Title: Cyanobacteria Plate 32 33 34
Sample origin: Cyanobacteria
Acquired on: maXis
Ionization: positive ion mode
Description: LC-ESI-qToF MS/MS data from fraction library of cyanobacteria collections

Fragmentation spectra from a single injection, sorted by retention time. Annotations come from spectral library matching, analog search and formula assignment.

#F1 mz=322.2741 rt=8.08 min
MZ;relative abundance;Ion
259.2417;999;C19H31+ loss of CH5NO2
305.2471;970;C20H33O2+ loss of NH3
287.2386;383;C20H31O+ loss of H2O + NH3
306.2524;351;
135.1176;209;C10H15+
177.1637;197;C13H21+
260.2492;197;C19H32+•
107.0831;156;
189.1648;143;C14H21+
149.1309;130;
175.1487;130;C13H19+
203.1779;114;C15H23+
163.1463;105;
147.1170;100;C11H15+
-> Ion formula C20H36NO2+; adduct and structure open. Confidence 1.00.

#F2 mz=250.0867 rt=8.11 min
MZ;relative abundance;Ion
232.0759;999;C16H10NO+ loss of H2O
204.0805;394;C15H10N+ loss of CH2O2
203.0727;266;C15H9N+•
177.0681;163;
250.0851;151;C16H12NO2+ (precursor)
176.0619;148;C14H8+•
233.0791;147;
105.0334;126;C7H5O+
178.0737;87;
205.0855;63;
165.0686;57;
139.0387;50;
182.0972;41;
151.0533;34;
-> Formula C16H11NO2, ion [M+H]+. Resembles 2-Cyano-3,3-diphenylacrylic acid (C(C#N)(C(=O)O)=C(c1ccccc1)c1ccccc1) but not peak for peak; possibly an isomer.

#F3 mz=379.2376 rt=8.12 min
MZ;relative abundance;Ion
250.0865;999;C16H12NO2+
232.0751;652;
204.0805;266;C15H10N+
105.0327;161;C7H5O+
251.0887;146;
233.0792;88;
203.0722;54;
177.0669;42;C9H9N2O2+
268.0957;35;
147.0435;35;
180.0884;31;
222.0897;30;C15H12NO+
-> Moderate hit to Octocrylene, CCCCC(CC)COC(=O)C(C#N)=C(c1ccccc1)c1ccccc1; C24H27NO2 as [M+NH4]+. The formula is firmer than the structure. Class: Benzenoids > Benzene and substituted derivatives.

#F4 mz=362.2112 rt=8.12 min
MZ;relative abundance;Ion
232.0760;999;C16H10NO+
250.0859;970;C16H12NO2+
204.0819;302;C15H10N+
251.0883;249;
233.0780;172;
360.2379;153;
105.0328;123;C7H5O+
206.0929;74;
203.0714;70;
177.0714;64;
178.0777;63;
305.2478;60;
259.2393;57;
315.2270;53;
-> Octocrylene, CCCCC(CC)COC(=O)C(C#N)=C(c1ccccc1)c1ccccc1; C24H27NO2, [M+H]+. No standard was run. Likely class: Benzene and substituted derivatives. Confidence 0.90.
Candidates for C24H27NO2 [M+H]+, with the chance of each: Octocrylene, CCCCC(CC)COC(=O)C(C#N)=C(c1ccccc1)c1ccccc1 (90%) | other (10%)

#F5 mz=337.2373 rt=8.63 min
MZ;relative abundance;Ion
219.1375;999;C14H19O2+
177.0905;746;C11H13O2+
337.2355;361;C20H33O4+ (precursor)
301.2160;329;C20H29O2+ loss of 2 H2O
167.0702;286;C9H11O3+
185.0795;233;C9H13O4+
191.1075;226;C12H15O2+
237.1484;224;C14H21O3+
319.2274;176;C20H31O3+ loss of H2O
220.1410;171;
169.0843;168;
177.1277;132;C12H17O+
273.2212;131;C19H29O+ loss of CH2O2 + H2O
191.1440;123;C13H19O+
-> Ion formula C20H33O4+; adduct and structure open. Confidence 1.00.

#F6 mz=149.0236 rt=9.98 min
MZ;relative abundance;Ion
149.0224;999;C8H5O3+ (precursor)
121.0284;103;C7H5O2+ loss of CO
122.0290;35;
-> Ion formula C8H5O3+; adduct and structure open. Confidence 1.00.

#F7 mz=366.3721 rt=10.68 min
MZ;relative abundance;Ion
366.3722;999;C24H48NO+ (precursor)
130.1592;93;C8H20N+
212.2016;86;C13H26NO+
198.1847;40;C12H24NO+
-> Ion formula C24H48NO+; adduct and structure open. Confidence 0.97.
Candidates for C24H47NO [M+H]+, with the chance of each: N,N-dibutylhexadec-15-enamide, C=CCCCCCCCCCCCCCC(=O)N(CCCC)CCCC (16%) | other (84%)

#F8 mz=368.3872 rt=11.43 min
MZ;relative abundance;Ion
368.3875;999;C24H50NO+ (precursor)
312.3238;228;C20H42NO+ loss of C4H8
130.1572;122;
256.2630;75;C16H34NO+
313.3261;70;
131.1617;35;
329.2487;34;
257.2729;22;
-> Likely formula C24H49NO ([M+H]+, ion C24H50NO+). Likely class: Fatty Acyls. Confidence 0.99.
Candidates for C24H49NO [M+H]+, with the chance of each: N,N-dibutylhexadecanamide, CCCCCCCCCCCCCCCC(=O)N(CCCC)CCCC (29%) | CCCCCCCCCCCCCCCC(=O)N(CC(C)C)CC(C)C (in silico) (10%) | other (61%)

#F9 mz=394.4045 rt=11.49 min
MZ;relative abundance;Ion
394.4051;999;C26H52NO+ (precursor)
130.1588;119;C8H20N+
198.1852;31;C12H24NO+
212.2021;29;C13H26NO+
156.1380;22;C9H18NO+
226.2177;19;C14H28NO+
240.2302;17;
254.2533;14;
338.3447;14;
142.1234;13;C8H16NO+
158.9650;10;
170.1545;10;C10H20NO+
128.1420;9;
213.2061;9;
-> Likely formula C26H51NO ([M+H]+, ion C26H52NO+). Likely class: Fatty Acyls. Confidence 0.97.
Candidates for C26H51NO [M+H]+, with the chance of each: N-octyloctadec-9-enamide, CCCCCCCCC=CCCCCCCCC(=O)NCCCCCCCC (47%) | N,N-dibutyloctadec-9-enamide, CCCCCCCCC=CCCCCCCCC(=O)N(CCCC)CCCC (14%) | other (39%)
